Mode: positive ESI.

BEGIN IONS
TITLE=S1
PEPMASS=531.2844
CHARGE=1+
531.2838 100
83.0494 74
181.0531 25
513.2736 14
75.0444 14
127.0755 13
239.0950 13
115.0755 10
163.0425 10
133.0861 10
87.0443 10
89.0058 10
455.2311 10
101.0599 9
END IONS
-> Level 4: C23H46O11S | [M+H]+. RT 5.0 min.
Peaks:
  75.0444 C3H7O2+
  83.0494 C5H7O+
  87.0443 C4H7O2+
  89.0058 C3H5OS+
  101.0599 C5H9O2+
  115.0755 C6H11O2+
  127.0755 C7H11O2+
  133.0861 C6H13O3+
  163.0425 C6H11O3S+
  181.0531 C6H13O4S+
  239.0950 C9H19O5S+
  455.2311 C20H39O9S+ (loss of C3H8O2)
  513.2736 C23H45O10S+ (loss of H2O)
  531.2838 precursor

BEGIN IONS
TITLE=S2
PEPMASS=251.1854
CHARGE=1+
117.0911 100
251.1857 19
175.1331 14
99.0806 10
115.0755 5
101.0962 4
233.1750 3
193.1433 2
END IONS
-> Ion formula C12H27O5+; adduct and structure open. Likely class: Organooxygen compounds. (p = 1.00). RT 4.7 min.
Peaks:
  99.0806 C6H11O+ (loss of C6H16O4)
  115.0755 C6H11O2+ (loss of C6H16O3)
  117.0911 C6H13O2+ (loss of C6H14O3)
  175.1331 C9H19O3+ (loss of C3H8O2)
  251.1857 precursor

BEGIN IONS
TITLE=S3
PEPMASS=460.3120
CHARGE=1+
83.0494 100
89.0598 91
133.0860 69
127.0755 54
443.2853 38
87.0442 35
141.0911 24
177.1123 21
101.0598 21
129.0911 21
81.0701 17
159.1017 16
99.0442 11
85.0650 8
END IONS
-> C20H46NO10+; most likely C20H42O10 as [M+NH4]+. No structure assigned. (p = 0.91). RT 4.7 min.
Peaks:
  81.0701 C6H9+
  83.0494 C5H7O+
  85.0650 C5H9O+
  87.0442 C4H7O2+
  89.0598 C4H9O2+
  99.0442 C5H7O2+
  101.0598 C5H9O2+
  127.0755 C7H11O2+
  129.0911 C7H13O2+
  133.0860 C6H13O3+
  141.0911 C8H13O2+
  159.1017 C8H15O3+
  177.1123 C8H17O4+
  443.2853 C20H43O10+ (loss of NH3)
Candidates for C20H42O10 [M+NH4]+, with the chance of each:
  CC(O)COCC(COCCOCCOCCO)(COCC(C)O)COCC(C)O (in silico): 10%
  1,2,3,4,5-pentakis(2-methoxyethoxy)pentane, COCCOCC(OCCOC)C(OCCOC)C(COCCOC)OCCOC: 4%
  something else: 86%

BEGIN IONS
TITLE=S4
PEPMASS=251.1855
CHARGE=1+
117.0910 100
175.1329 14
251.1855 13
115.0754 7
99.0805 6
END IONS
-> Ion formula C12H27O5+; adduct and structure open. Likely class: Organooxygen compounds. (p = 1.00). RT 4.6 min.
Peaks:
  99.0805 C6H11O+ (loss of C6H16O4)
  115.0754 C6H11O2+ (loss of C6H16O3)
  117.0910 C6H13O2+ (loss of C6H14O3)
  175.1329 C9H19O3+ (loss of C3H8O2)
  251.1855 precursor

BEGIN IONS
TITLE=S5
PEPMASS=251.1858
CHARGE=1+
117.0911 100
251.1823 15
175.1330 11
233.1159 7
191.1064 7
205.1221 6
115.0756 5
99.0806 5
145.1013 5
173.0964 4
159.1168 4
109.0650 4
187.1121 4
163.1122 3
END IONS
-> C12H27O5+; most likely C12H26O5 as [M+H]+. No structure assigned. Likely class: Organooxygen compounds. (p = 0.99). RT 4.9 min.
Peaks:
  99.0806 C6H11O+ (loss of C6H16O4)
  115.0756 C6H11O2+ (loss of C6H16O3)
  117.0911 C6H13O2+ (loss of C6H14O3)
  175.1330 C9H19O3+ (loss of C3H8O2)

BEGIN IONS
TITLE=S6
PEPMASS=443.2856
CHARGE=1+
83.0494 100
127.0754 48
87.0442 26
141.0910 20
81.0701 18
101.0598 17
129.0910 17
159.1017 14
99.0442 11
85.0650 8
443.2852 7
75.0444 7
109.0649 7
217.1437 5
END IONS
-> Best ion formula, uncertain: C20H43O10+. (p = 0.61). RT 4.8 min.
Peaks:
  75.0444 C3H7O2+
  81.0701 C6H9+
  83.0494 C5H7O+
  85.0650 C5H9O+
  87.0442 C4H7O2+
  99.0442 C5H7O2+
  101.0598 C5H9O2+
  109.0649 C7H9O+
  127.0754 C7H11O2+
  129.0910 C7H13O2+
  141.0910 C8H13O2+
  159.1017 C8H15O3+
  217.1437 C11H21O4+
  443.2852 precursor

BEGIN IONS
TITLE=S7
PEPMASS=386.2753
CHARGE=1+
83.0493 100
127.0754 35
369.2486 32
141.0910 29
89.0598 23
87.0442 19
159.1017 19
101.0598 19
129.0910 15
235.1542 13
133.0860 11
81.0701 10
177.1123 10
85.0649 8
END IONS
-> C17H40NO8+; most likely C17H36O8 as [M+NH4]+. No structure assigned. (p = 0.93). RT 4.8 min.
Peaks:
  81.0701 C6H9+
  83.0493 C5H7O+
  85.0649 C5H9O+
  87.0442 C4H7O2+
  89.0598 C4H9O2+
  101.0598 C5H9O2+
  127.0754 C7H11O2+
  129.0910 C7H13O2+
  133.0860 C6H13O3+
  141.0910 C8H13O2+
  159.1017 C8H15O3+
  177.1123 C8H17O4+
  369.2486 C17H37O8+ (loss of NH3)
Candidates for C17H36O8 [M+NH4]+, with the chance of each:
  pentaerythritol propoxylate (5/4 PO/OH), CC(O)COCC(COCC(C)O)(COCC(C)O)COCC(C)O: 18%
  OCCCOCC(COCCCO)(COCCCO)COCCCO: 15%
  something else: 67%

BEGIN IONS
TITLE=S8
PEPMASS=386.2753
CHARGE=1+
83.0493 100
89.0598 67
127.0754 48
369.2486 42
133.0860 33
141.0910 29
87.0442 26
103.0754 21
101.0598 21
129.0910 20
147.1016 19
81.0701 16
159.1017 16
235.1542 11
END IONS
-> C17H40NO8+; most likely C17H36O8 as [M+NH4]+. No structure assigned. (p = 0.99). RT 4.7 min.
Peaks:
  81.0701 C6H9+
  83.0493 C5H7O+
  87.0442 C4H7O2+
  89.0598 C4H9O2+
  101.0598 C5H9O2+
  103.0754 C5H11O2+
  127.0754 C7H11O2+
  129.0910 C7H13O2+
  133.0860 C6H13O3+
  141.0910 C8H13O2+
  147.1016 C7H15O3+
  159.1017 C8H15O3+
  369.2486 C17H37O8+ (loss of NH3)
Candidates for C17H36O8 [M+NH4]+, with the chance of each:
  OCCCOCC(COCCCO)(COCCCO)COCCCO: 6%
  pentaerythritol propoxylate (5/4 PO/OH), CC(O)COCC(COCC(C)O)(COCC(C)O)COCC(C)O: 4%
  something else: 90%

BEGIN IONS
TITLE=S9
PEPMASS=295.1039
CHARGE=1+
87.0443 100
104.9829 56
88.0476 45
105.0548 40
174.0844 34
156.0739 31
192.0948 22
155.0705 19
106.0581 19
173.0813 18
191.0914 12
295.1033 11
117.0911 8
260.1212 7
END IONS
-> Ion formula C12H23O4S2+; adduct and structure open. This ion alone may not settle the call. (p = 0.92). RT 5.0 min.
Peaks:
  87.0443 C4H7O2+
  104.9829 C3H5S2+ (loss of C9H18O4)
  105.0548 C4H9O3+ (loss of C8H14OS2)
  117.0911 C6H13O2+ (loss of C6H10O2S2)
  155.0705 C8H11O3+ (loss of C4H12OS2)
  173.0813 C8H13O4+ (loss of C4H10S2)
  191.0914 C9H19S2+ (loss of C3H4O4)
  295.1033 precursor

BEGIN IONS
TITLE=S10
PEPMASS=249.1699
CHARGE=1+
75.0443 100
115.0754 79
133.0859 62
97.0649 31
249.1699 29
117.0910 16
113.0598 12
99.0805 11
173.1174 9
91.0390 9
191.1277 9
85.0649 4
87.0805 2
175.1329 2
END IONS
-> Ion formula C12H25O5+; adduct and structure open. (p = 1.00). RT 4.6 min.
Peaks:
  75.0443 C3H7O2+ (loss of C9H18O3)
  85.0649 C5H9O+ (loss of C7H16O4)
  91.0390 C3H7O3+ (loss of C9H18O2)
  97.0649 C6H9O+ (loss of C6H16O4)
  99.0805 C6H11O+ (loss of C6H14O4)
  113.0598 C6H9O2+ (loss of C6H16O3)
  115.0754 C6H11O2+ (loss of C6H14O3)
  117.0910 C6H13O2+ (loss of C6H12O3)
  133.0859 C6H13O3+ (loss of C6H12O2)
  173.1174 C9H17O3+ (loss of C3H8O2)
  191.1277 C9H19O4+ (loss of C3H6O)
  249.1699 precursor

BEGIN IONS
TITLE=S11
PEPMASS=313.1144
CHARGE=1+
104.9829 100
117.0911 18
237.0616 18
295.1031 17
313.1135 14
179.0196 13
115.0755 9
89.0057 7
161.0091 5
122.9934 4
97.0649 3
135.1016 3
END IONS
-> C12H25O5S2+; most likely C12H24O5S2 as [M+H]+. No structure assigned. (p = 0.95). RT 5.0 min.
Peaks:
  89.0057 C3H5OS+
  115.0755 C6H11O2+ (loss of C6H14O3S2)
  117.0911 C6H13O2+ (loss of C6H12O3S2)
  161.0091 C6H9OS2+ (loss of C6H16O4)
  179.0196 C6H11O2S2+ (loss of C6H14O3)
  237.0616 C9H17O3S2+ (loss of C3H8O2)
  295.1031 C12H23O4S2+ (loss of H2O)
  313.1135 precursor

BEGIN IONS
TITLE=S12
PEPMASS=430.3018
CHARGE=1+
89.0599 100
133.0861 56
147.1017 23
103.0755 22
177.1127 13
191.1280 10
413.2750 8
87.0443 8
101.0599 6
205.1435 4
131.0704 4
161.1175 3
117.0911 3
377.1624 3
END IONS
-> C19H44NO9+; most likely C19H40O9 as [M+NH4]+. No structure assigned. Likely class: Organooxygen compounds. (p = 0.97). RT 5.0 min.
Peaks:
  87.0443 C4H7O2+
  89.0599 C4H9O2+
  101.0599 C5H9O2+
  103.0755 C5H11O2+
  133.0861 C6H13O3+
  147.1017 C7H15O3+
  177.1127 C8H17O4+
  191.1280 C9H19O4+
  413.2750 C19H41O9+ (loss of NH3)

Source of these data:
Source given for the study: environmental samples
Acquired on: Q Exactive
Preparation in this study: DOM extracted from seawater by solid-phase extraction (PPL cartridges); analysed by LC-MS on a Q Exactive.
Extract: solid-phase extraction (PPL)
Method: Q Exactive LC-MS
Setting: coral reef
Material: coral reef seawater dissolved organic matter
Study: DOM - Curacao Coral Reef
Repository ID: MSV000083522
